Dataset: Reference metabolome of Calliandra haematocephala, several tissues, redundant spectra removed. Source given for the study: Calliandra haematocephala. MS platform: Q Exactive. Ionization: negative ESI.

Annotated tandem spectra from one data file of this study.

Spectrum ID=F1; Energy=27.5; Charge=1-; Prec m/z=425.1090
59.0137 | 17.50% "C2H3O2-"
61.9883 | 16.80%
71.0137 | 9.80% "C3H3O2-"
85.0293 | 6.40% "C4H5O2-"
93.0346 | 7.60% "C6H5O-"
96.9601 | 27.91%
99.0452 | 50.20% "C5H7O2-"
107.0139 | 13.20%
111.0450 | 7.90% "C6H7O2-"
125.0245 | 61.62% "C6H5O3-"
155.0350 | 11.50% "C7H7O4-"
169.0142 | 100.00% "C7H5O5-"
173.0456 | 22.90% "C7H9O5-"
273.0977 | 11.70% "C12H17O7-"
279.1455 | 6.90%
325.0564 | 13.31% "C14H13O9-"
343.0671 | 11.70% "C14H15O10- (C5H6O lost)"
425.1097 | 33.69% "C19H21O11- (precursor)"
Annotation: The ion is C19H21O11-. Likely class: Organooxygen compounds.

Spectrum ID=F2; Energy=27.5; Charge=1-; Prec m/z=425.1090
59.0137 | 17.50% "C2H3O2-"
61.9883 | 16.80%
71.0137 | 9.80% "C3H3O2-"
85.0293 | 6.40% "C4H5O2-"
93.0346 | 7.60% "C6H5O-"
96.9601 | 27.91%
99.0452 | 50.20% "C5H7O2-"
107.0139 | 13.20%
111.0450 | 7.90% "C6H7O2-"
125.0245 | 61.62% "C6H5O3-"
155.0350 | 11.50% "C7H7O4-"
169.0142 | 100.00% "C7H5O5-"
173.0456 | 22.90% "C7H9O5-"
273.0977 | 11.70% "C12H17O7-"
279.1455 | 6.90%
325.0564 | 13.31% "C14H13O9-"
343.0671 | 11.70% "C14H15O10- (C5H6O lost)"
425.1097 | 33.69% "C19H21O11- (precursor)"
Annotation: The ion is C19H21O11-. Likely class: Organooxygen compounds.

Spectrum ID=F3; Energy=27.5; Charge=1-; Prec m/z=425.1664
57.0345 | 5.30% "C3H5O-"
59.0137 | 14.70% "C2H3O2-"
71.0138 | 23.71% "C3H3O2-"
72.9930 | 3.80% "C2HO3-"
73.0294 | 4.30% "C3H5O2-"
75.0087 | 28.39% "C2H3O3-"
83.0138 | 4.80% "C4H3O2-"
85.0295 | 33.01% "C4H5O2-"
87.0087 | 8.80% "C3H3O3-"
95.0138 | 3.50% "C5H3O2-"
99.0088 | 10.40% "C4H3O3-"
101.0245 | 8.40% "C4H5O3-"
113.0245 | 23.60% "C5H5O3-"
115.0037 | 2.60% "C4H3O4-"
125.0246 | 2.90% "C6H5O3-"
175.0249 | 3.20% "C6H7O6-"
249.1340 | 4.20% "C11H21O6-"
425.1663 | 100.00% "C17H29O12- (precursor)"
Annotation: C17H29O12-; most likely C17H30O12 as [M-H]-. No structure assigned.

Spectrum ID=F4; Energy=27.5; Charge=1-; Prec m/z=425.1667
57.0345 | 6.60% "C3H5O-"
59.0138 | 17.40% "C2H3O2-"
71.0138 | 25.61% "C3H3O2-"
72.9930 | 4.10% "C2HO3-"
73.0296 | 5.00% "C3H5O2-"
75.0087 | 32.50% "C2H3O3-"
83.0140 | 5.20% "C4H3O2-"
85.0295 | 35.79% "C4H5O2-"
87.0088 | 10.40% "C3H3O3-"
95.0140 | 3.80% "C5H3O2-"
99.0087 | 10.70% "C4H3O3-"
101.0245 | 9.50% "C4H5O3-"
113.0245 | 30.30% "C5H5O3-"
125.0244 | 7.40% "C6H5O3-"
169.0143 | 9.00% "C7H5O5-"
175.0247 | 4.40% "C6H7O6-"
249.1346 | 5.00% "C11H21O6-"
425.1663 | 100.00% "C17H29O12- (precursor)"
Annotation: C17H29O12-; most likely C17H30O12 as [M-H]-. No structure assigned.

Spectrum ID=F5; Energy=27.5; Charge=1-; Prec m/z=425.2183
57.0345 | 3.50%
59.0138 | 1.90%
69.0345 | 5.00% "C4H5O-"
71.0502 | 2.10%
83.0503 | 1.20%
93.0345 | 2.40%
96.9600 | 1.50%
99.0452 | 9.60% "C5H7O2-"
111.0454 | 3.00%
125.0241 | 1.10%
155.0352 | 3.60%
173.0454 | 5.30% "C7H9O5-"
251.1652 | 100.00% "C15H23O3-"
252.1686 | 8.90%
425.2179 | 6.10% "C22H33O8- (precursor)"
Annotation: C22H33O8-; most likely C22H34O8 as [M-H]-. No structure assigned.

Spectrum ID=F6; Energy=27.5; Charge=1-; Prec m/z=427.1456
57.0344 | 3.80% "C3H5O-"
59.0138 | 13.79% "C2H3O2-"
61.9883 | 4.00%
71.0138 | 23.21% "C3H3O2-"
72.9932 | 3.80% "C2HO3-"
73.0294 | 5.30% "C3H5O2-"
75.0087 | 25.00% "C2H3O3-"
83.0139 | 3.30% "C4H3O2-"
85.0295 | 28.39% "C4H5O2-"
87.0087 | 7.90% "C3H3O3-"
89.0246 | 5.70% "C3H5O3-"
95.0141 | 3.10% "C5H3O2-"
99.0088 | 9.70% "C4H3O3-"
101.0245 | 9.70% "C4H5O3-"
113.0245 | 28.59% "C5H5O3-"
165.0666 | 4.10%
251.1138 | 3.30% "C10H19O7-"
427.1453 | 100.00% "C16H27O13- (precursor)"
Annotation: The ion is C16H27O13-.

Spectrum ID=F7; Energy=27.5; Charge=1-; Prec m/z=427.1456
57.0345 | 5.00% "C3H5O-"
59.0138 | 12.81% "C2H3O2-"
61.9882 | 3.40%
71.0138 | 23.30% "C3H3O2-"
72.9931 | 3.90% "C2HO3-"
73.0295 | 5.60% "C3H5O2-"
75.0087 | 21.80% "C2H3O3-"
83.0137 | 4.00% "C4H3O2-"
85.0295 | 28.91% "C4H5O2-"
87.0089 | 5.70% "C3H3O3-"
89.0245 | 4.70% "C3H5O3-"
95.0139 | 3.80% "C5H3O2-"
99.0087 | 6.70% "C4H3O3-"
101.0244 | 9.50% "C4H5O3-"
113.0245 | 25.00% "C5H5O3-"
161.0449 | 3.60% "C6H9O5-"
165.0669 | 3.40%
427.1454 | 100.00% "C16H27O13- (precursor)"
Annotation: The ion is C16H27O13-.

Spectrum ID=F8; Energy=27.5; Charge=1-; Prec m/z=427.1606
59.0138 | 12.00% "C2H3O2-"
71.0138 | 10.00% "C3H3O2-"
89.0244 | 2.90%
96.9600 | 1.00%
101.0241 | 2.10%
113.0244 | 1.60%
121.0295 | 100.00% "C7H5O2-"
122.0330 | 3.90%
125.0244 | 1.50%
135.0452 | 87.40% "C8H7O2-"
136.0484 | 4.40%
163.0400 | 9.90% "C9H7O3-"
169.0143 | 1.00%
193.0503 | 1.30%
223.0607 | 2.30%
427.1602 | 36.50% "C20H27O10- (precursor)"
Annotation: C20H27O10-; most likely C20H28O10 as [M-H]-. No structure assigned.

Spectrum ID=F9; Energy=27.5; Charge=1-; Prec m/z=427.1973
59.0138 | 100.00% "C2H3O2-"
69.0345 | 5.70% "C4H5O-"
71.0138 | 24.19% "C3H3O2-"
73.0295 | 61.38% "C3H5O2-"
85.0294 | 8.30% "C4H5O2-"
89.0244 | 6.80% "C3H5O3-"
96.9603 | 5.60%
101.0245 | 19.49% "C4H5O3-"
113.0245 | 11.10% "C5H5O3-"
121.0658 | 8.30% "C8H9O-"
125.0244 | 5.90% "C6H5O3-"
137.0972 | 84.81% "C9H13O-"
145.0293 | 6.40% "C9H5O2-"
161.0244 | 13.60% "C9H5O3-"
161.0449 | 7.10% "C6H9O5-"
163.1132 | 7.10% "C11H15O-"
205.1234 | 52.69% "C13H17O2-"
265.1076 | 7.80% "C14H17O5-"
Annotation: Best ion formula, uncertain: C21H31O9-.

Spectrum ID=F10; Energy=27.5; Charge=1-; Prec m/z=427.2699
59.0138 | 100.00% "C2H3O2-"
60.0171 | 1.10%
70.9719 | 1.20%
70.9750 | 1.40%
91.0400 | 3.10%
129.8468 | 1.20%
293.2116 | 15.10% "C18H29O3-"
294.2160 | 2.00%
Annotation: The ion is C23H39O7-.

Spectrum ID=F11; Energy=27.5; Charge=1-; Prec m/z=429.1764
59.0138 | 100.00% "C2H3O2-"
69.0346 | 26.20% "C4H5O-"
71.0138 | 16.10% "C3H3O2-"
87.0085 | 6.80% "C3H3O3-"
89.0245 | 14.00% "C3H5O3-"
101.0245 | 7.50% "C4H5O3-"
107.0504 | 7.60% "C7H7O-"
113.0245 | 7.20% "C5H5O3-"
135.0453 | 15.00% "C8H7O2-"
161.0970 | 13.10% "C11H13O-"
161.1336 | 6.50% "C12H17-"
185.0091 | 21.30% "C7H5O6-"
187.1127 | 19.90% "C13H15O-"
207.0663 | 19.30% "C11H11O4-"
223.1339 | 76.90% "C13H19O3-"
249.1127 | 7.00% "C14H17O4-"
267.1237 | 67.29% "C14H19O5-"
268.1268 | 7.30%
Annotation: C20H29O10-; most likely C20H30O10 as [M-H]-. No structure assigned.

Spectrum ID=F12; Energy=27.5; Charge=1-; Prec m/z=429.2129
57.0344 | 1.80%
59.0138 | 100.00% "C2H3O2-"
60.0172 | 1.30%
71.0138 | 13.10% "C3H3O2-"
73.0295 | 2.90%
83.0139 | 1.50%
85.0297 | 2.90%
87.0090 | 1.30%
89.0244 | 14.70% "C3H5O3-"
95.0142 | 1.40%
96.9602 | 1.40%
101.0244 | 7.40% "C4H5O3-"
113.0247 | 4.20% "C5H5O3-"
119.0349 | 5.60% "C4H7O4-"
125.0247 | 1.60%
179.0564 | 2.80%
223.1337 | 6.40% "C13H19O3-"
267.1238 | 7.60% "C14H19O5-"
Annotation: C21H33O9-; most likely C21H34O9 as [M-H]-. No structure assigned.

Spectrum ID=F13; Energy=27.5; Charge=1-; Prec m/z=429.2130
59.0138 | 100.00% "C2H3O2-"
71.0138 | 8.70% "C3H3O2-"
85.0294 | 2.70%
87.0090 | 1.40%
89.0244 | 10.70% "C3H5O3-"
91.0190 | 7.00%
101.0244 | 3.80%
109.0295 | 26.29% "C6H5O2-"
113.0246 | 4.70% "C5H5O3-"
119.0351 | 3.50%
125.0247 | 2.60%
135.0088 | 13.50%
137.0246 | 3.10%
153.0193 | 11.80% "C7H5O4-"
179.0556 | 2.30%
223.1340 | 1.60%
267.1236 | 2.20%
429.2144 | 2.60% "C21H33O9- (precursor)"
Annotation: The ion is C21H33O9-.

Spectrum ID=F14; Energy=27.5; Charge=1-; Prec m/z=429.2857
59.0138 | 100.00% "C2H3O2-"
60.0172 | 1.00%
61.9883 | 1.20%
91.0400 | 2.20%
195.1377 | 1.00%
277.2168 | 1.10%
295.2278 | 12.00% "C18H31O3-"
Annotation: Best ion formula, uncertain: C23H41O7-.

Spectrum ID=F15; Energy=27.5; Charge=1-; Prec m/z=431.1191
59.0138 | 30.59% "C2H3O2-"
71.0138 | 14.90% "C3H3O2-"
85.0293 | 3.70% "C4H5O2-"
89.0245 | 17.00% "C3H5O3-"
101.0244 | 9.70% "C4H5O3-"
107.0141 | 4.80%
113.0244 | 6.90% "C5H5O3-"
119.0350 | 7.20% "C4H7O4-"
123.0089 | 10.00%
125.0246 | 20.90% "C6H5O3-"
139.0041 | 4.20%
151.0032 | 6.30%
168.0066 | 7.00% "C7H4O5-•"
169.0142 | 27.29% "C7H5O5-"
211.0247 | 30.81% "C9H7O6-"
271.0458 | 46.19% "C11H11O8-"
279.1081 | 7.80% "C11H19O8-"
431.1185 | 100.00% "C18H23O12- (precursor)"
Annotation: C18H23O12-; most likely C18H24O12 as [M-H]-. No structure assigned.

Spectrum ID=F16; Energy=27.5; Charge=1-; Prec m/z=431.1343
57.0345 | 14.79% "C3H5O-"
59.0138 | 9.10% "C2H3O2-"
81.0346 | 10.90% "C5H5O-"
83.0139 | 8.10% "C4H3O2-"
97.0295 | 7.60% "C5H5O2-"
99.0450 | 7.00% "C5H7O2-"
125.0244 | 100.00% "C6H5O3-"
137.0246 | 12.50% "C7H5O3-"
139.0402 | 7.50% "C7H7O3-"
165.0191 | 9.60% "C8H5O4-"
167.0348 | 70.61% "C8H7O4-"
203.0714 | 8.60% "C12H11O3-"
204.0789 | 7.60%
205.0867 | 21.20% "C12H13O3-"
231.0660 | 9.90% "C13H11O4-"
244.0372 | 6.80%
263.0921 | 65.09% "C14H15O5-"
287.0921 | 10.00% "C16H15O5-"
Annotation: The ion is C22H23O9-.

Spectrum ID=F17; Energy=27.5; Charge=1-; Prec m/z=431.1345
57.0345 | 16.80% "C3H5O-"
59.0138 | 9.60% "C2H3O2-"
81.0346 | 13.50% "C5H5O-"
83.0138 | 10.90% "C4H3O2-"
99.0452 | 8.70% "C5H7O2-"
125.0245 | 100.00% "C6H5O3-"
137.0245 | 11.20% "C7H5O3-"
139.0404 | 8.80% "C7H7O3-"
165.0193 | 8.90% "C8H5O4-"
167.0349 | 73.00% "C8H7O4-"
175.0766 | 7.30% "C11H11O2-"
203.0715 | 9.80% "C12H11O3-"
204.0792 | 11.20% "C12H12O3-•"
205.0871 | 22.20% "C12H13O3-"
231.0665 | 8.10% "C13H11O4-"
244.0375 | 7.50%
263.0924 | 68.02% "C14H15O5-"
287.0926 | 10.10% "C16H15O5-"
Annotation: The ion is C22H23O9-.

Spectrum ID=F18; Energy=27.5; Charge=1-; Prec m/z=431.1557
59.0138 | 17.20% "C2H3O2-"
71.0138 | 7.90% "C3H3O2-"
73.0294 | 2.60% "C3H5O2-"
85.0295 | 5.10% "C4H5O2-"
89.0246 | 3.60% "C3H5O3-"
101.0245 | 4.90% "C4H5O3-"
107.0139 | 3.10%
113.0245 | 3.90% "C5H5O3-"
123.0089 | 13.10%
125.0245 | 15.20% "C6H5O3-"
139.0037 | 6.00%
140.0117 | 4.50% "C6H4O4-•"
151.0038 | 10.50%
168.0060 | 3.70% "C7H4O5-•"
169.0143 | 20.70% "C7H5O5-"
283.1178 | 2.30%
313.0558 | 2.30%
431.1553 | 100.00% "C19H27O11- (precursor)"
Annotation: The ion is C19H27O11-.

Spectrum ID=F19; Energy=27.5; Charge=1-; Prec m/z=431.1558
59.0138 | 74.12% "C2H3O2-"
71.0138 | 47.61% "C3H3O2-"
73.0296 | 10.10% "C3H5O2-"
75.0087 | 11.90% "C2H3O3-"
85.0296 | 24.40% "C4H5O2-"
87.0089 | 8.60% "C3H3O3-"
89.0245 | 20.00% "C3H5O3-"
101.0245 | 15.50% "C4H5O3-"
113.0245 | 19.49% "C5H5O3-"
123.0090 | 8.90%
125.0242 | 17.70% "C6H5O3-"
137.0971 | 14.40% "C9H13O-"
165.0921 | 65.82% "C10H13O2-"
169.0143 | 14.60% "C7H5O5-"
181.0873 | 10.10% "C10H13O3-"
249.0612 | 20.90% "C9H13O8-"
315.1447 | 33.91% "C15H23O7-"
431.1546 | 100.00% "C19H27O11- (precursor)"
Annotation: C19H27O11-; most likely C19H28O11 as [M-H]-. No structure assigned.

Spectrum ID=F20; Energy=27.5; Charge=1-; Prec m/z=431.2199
59.0136 | 1.60%
75.0087 | 4.60% "C2H3O3-"
78.9590 | 70.41% "O3P-"
96.9697 | 5.00% "H2O4P-"
150.9794 | 2.20%
152.9958 | 100.00% "C3H6O5P-"
153.9994 | 1.90%
171.0060 | 2.90%
277.2171 | 1.10%
431.2204 | 7.70% "C21H36O7P- (precursor)"
Annotation: [M-H]- of LPA 18:3, C21H37O7P.

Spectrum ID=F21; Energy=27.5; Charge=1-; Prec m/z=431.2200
78.9590 | 72.41% "O3P-"
96.9697 | 6.70% "H2O4P-"
150.9799 | 2.00%
152.9958 | 100.00% "C3H6O5P-"
153.9998 | 1.80%
171.0063 | 3.20%
277.2169 | 1.20%
431.2198 | 8.10% "C21H36O7P- (precursor)"
Annotation: [M-H]- of LPA 18:3, C21H37O7P.

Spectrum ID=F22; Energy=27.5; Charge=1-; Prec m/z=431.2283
57.0345 | 4.54% "C3H5O-"
59.0138 | 100.00% "C2H3O2-"
71.0138 | 37.20% "C3H3O2-"
72.9930 | 4.76% "C2HO3-"
73.0294 | 7.35% "C3H5O2-"
83.0141 | 3.78% "C4H3O2-"
85.0295 | 14.92% "C4H5O2-"
87.0089 | 5.08% "C3H3O3-"
89.0245 | 14.27% "C3H5O3-"
95.0140 | 3.89% "C5H3O2-"
101.0245 | 12.76% "C4H5O3-"
113.0246 | 12.55% "C5H5O3-"
119.0347 | 7.13%
125.0245 | 14.49% "C6H5O3-"
239.0349 | 4.22%
269.0830 | 4.22%
285.0410 | 4.43%
287.2229 | 27.03%
Annotation: Level 3: related to the [M-H]- ion of a known compound, CC(O)C=CC1C(C)C(OC2OC(CO)C(O)C(O)C2O)C(O)CC1(C)C, with +C2H2O (+42.0106 Da). 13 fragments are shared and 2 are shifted. Ion C21H35O9-, neutral C21H36O9. The formula is firmer than the structure.

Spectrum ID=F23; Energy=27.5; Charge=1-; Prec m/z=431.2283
59.0138 | 100.00% "C2H3O2-"
60.0171 | 2.40%
61.9883 | 14.79%
71.0138 | 16.10% "C3H3O2-"
72.9931 | 3.10%
73.0294 | 6.20% "C3H5O2-"
83.0141 | 2.90%
85.0294 | 6.50% "C4H5O2-"
89.0244 | 7.30% "C3H5O3-"
101.0244 | 11.50% "C4H5O3-"
113.0244 | 8.70% "C5H5O3-"
125.0246 | 3.00%
161.0454 | 5.40% "C6H9O5-"
227.1658 | 2.70%
269.0460 | 2.80%
269.1403 | 3.40%
371.2075 | 3.50%
389.2181 | 7.30% "C19H33O8- (C2H2O lost)"
Annotation: The ion is C21H35O9-.

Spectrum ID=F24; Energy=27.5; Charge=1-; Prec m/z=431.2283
59.0138 | 100.00% "C2H3O2-"
60.0171 | 2.40%
61.9883 | 14.79%
71.0138 | 16.10% "C3H3O2-"
72.9931 | 3.10%
73.0294 | 6.20% "C3H5O2-"
83.0141 | 2.90%
85.0294 | 6.50% "C4H5O2-"
89.0244 | 7.30% "C3H5O3-"
101.0244 | 11.50% "C4H5O3-"
113.0244 | 8.70% "C5H5O3-"
125.0246 | 3.00%
161.0454 | 5.40% "C6H9O5-"
227.1658 | 2.70%
269.0460 | 2.80%
269.1403 | 3.40%
371.2075 | 3.50%
389.2181 | 7.30% "C19H33O8- (C2H2O lost)"
Annotation: The ion is C21H35O9-.

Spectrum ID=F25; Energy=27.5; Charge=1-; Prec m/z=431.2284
57.0346 | 1.60%
59.0138 | 100.00% "C2H3O2-"
71.0139 | 13.50% "C3H3O2-"
73.0293 | 4.30% "C3H5O2-"
83.0139 | 2.60%
85.0295 | 7.60% "C4H5O2-"
89.0244 | 4.00% "C3H5O3-"
95.0138 | 2.00%
101.0244 | 9.90% "C4H5O3-"
113.0246 | 7.00% "C5H5O3-"
119.0348 | 3.20%
125.0243 | 2.20%
137.0244 | 1.70%
161.0453 | 6.90% "C6H9O5-"
167.0347 | 1.80%
371.2070 | 13.70% "C19H31O7- (C2H4O2 lost)"
372.2112 | 1.80%
431.2331 | 3.90% "C21H35O9- (precursor)"
Annotation: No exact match. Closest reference: 3,5,5-Trimethyl-4-[3-(beta-D-glucopyranosyloxy)butyl]-2-cyclohexene-1-one, CC1=CC(=O)CC(C)(C)C1CCC(C)OC1OC(CO)C(O)C(O)C1O ([M+HCOO]- 417.2130), shifted by +14.0157 (+CH2). 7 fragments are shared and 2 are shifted. Likely C20H34O7, observed as [M+HCOO]-. Most simply one more CH2 (methylated form or homolog), position undetermined. The formula is firmer than the structure.

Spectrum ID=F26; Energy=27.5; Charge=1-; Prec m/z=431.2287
59.0138 | 100.00% "C2H3O2-"
71.0138 | 7.80% "C3H3O2-"
72.9933 | 1.90%
73.0296 | 1.90% "C3H5O2-"
85.0295 | 2.90% "C4H5O2-"
89.0245 | 8.90% "C3H5O3-"
101.0247 | 3.80% "C4H5O3-"
113.0247 | 3.20% "C5H5O3-"
119.0353 | 2.50% "C4H7O4-"
125.0249 | 2.50%
146.0461 | 2.10%
227.0351 | 12.81% "C13H7O4-"
229.0515 | 2.00%
255.0299 | 17.70%
256.0356 | 2.50%
284.0325 | 15.00%
285.0400 | 21.30%
431.2267 | 2.20% "C21H35O9- (precursor)"
Annotation: Level 3: related to the [M+HCOO]- ion of Megastigm-5-en-4-one 9-glucoside, CC1=C(CCC(C)OC2OC(CO)C(O)C(O)C2O)C(C)(C)CCC1=O, with +CH2 (+14.0157 Da). (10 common, 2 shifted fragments) Ion C21H35O9-, neutral C20H34O7. Likely change: one more CH2 (methylated form or homolog). Treat the relationship as a lead only.

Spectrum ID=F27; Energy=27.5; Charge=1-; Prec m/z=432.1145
59.0138 | 1.90%
108.0218 | 8.50%
138.0197 | 100.00% "C6H4NO3-"
139.0232 | 3.50%
180.0300 | 1.50%
432.1146 | 3.70% "C17H22NO12- (precursor)"
Annotation: C17H22NO12-; most likely C17H23NO12 as [M-H]-. No structure assigned.
Structure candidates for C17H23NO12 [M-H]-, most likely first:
O=[N+]([O-])c1ccc(OC2OC(COC3OCC(O)C(O)C3O)C(O)C(O)C2O)cc1 46%
O=[N+]([O-])c1ccc(OC2OC(COC3OC(CO)C(O)C3O)C(O)C(O)C2O)cc1 8%
O=[N+]([O-])c1ccc(OC2OC(COC3OCC(O)(CO)C3O)C(O)C(O)C2O)cc1 (in silico) 4%
other 42%

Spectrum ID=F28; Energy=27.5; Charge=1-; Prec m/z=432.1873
59.0138 | 27.29% "C2H3O2-"
60.0171 | 2.20%
61.9883 | 100.00%
71.0138 | 14.20% "C3H3O2-"
72.9932 | 1.60%
73.0295 | 2.80%
83.0139 | 1.70%
85.0294 | 5.90% "C4H5O2-"
89.0245 | 10.30% "C3H5O3-"
95.0138 | 1.60%
96.9602 | 3.70%
99.0087 | 1.80%
101.0244 | 5.70% "C4H5O3-"
113.0245 | 6.30% "C5H5O3-"
119.0352 | 4.30% "C4H7O4-"
125.0247 | 2.00%
161.0455 | 3.20%
181.1245 | 1.40%
Annotation: Best ion formula, uncertain: C19H30NO10-.

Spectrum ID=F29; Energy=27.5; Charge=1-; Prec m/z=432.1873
59.0138 | 27.29% "C2H3O2-"
60.0171 | 2.20%
61.9883 | 100.00%
71.0138 | 14.20% "C3H3O2-"
72.9932 | 1.60%
73.0295 | 2.80%
83.0139 | 1.70%
85.0294 | 5.90% "C4H5O2-"
89.0245 | 10.30% "C3H5O3-"
95.0138 | 1.60%
96.9602 | 3.70%
99.0087 | 1.80%
101.0244 | 5.70% "C4H5O3-"
113.0245 | 6.30% "C5H5O3-"
119.0352 | 4.30% "C4H7O4-"
125.0247 | 2.00%
161.0455 | 3.20%
181.1245 | 1.40%
Annotation: Best ion formula, uncertain: C19H30NO10-.
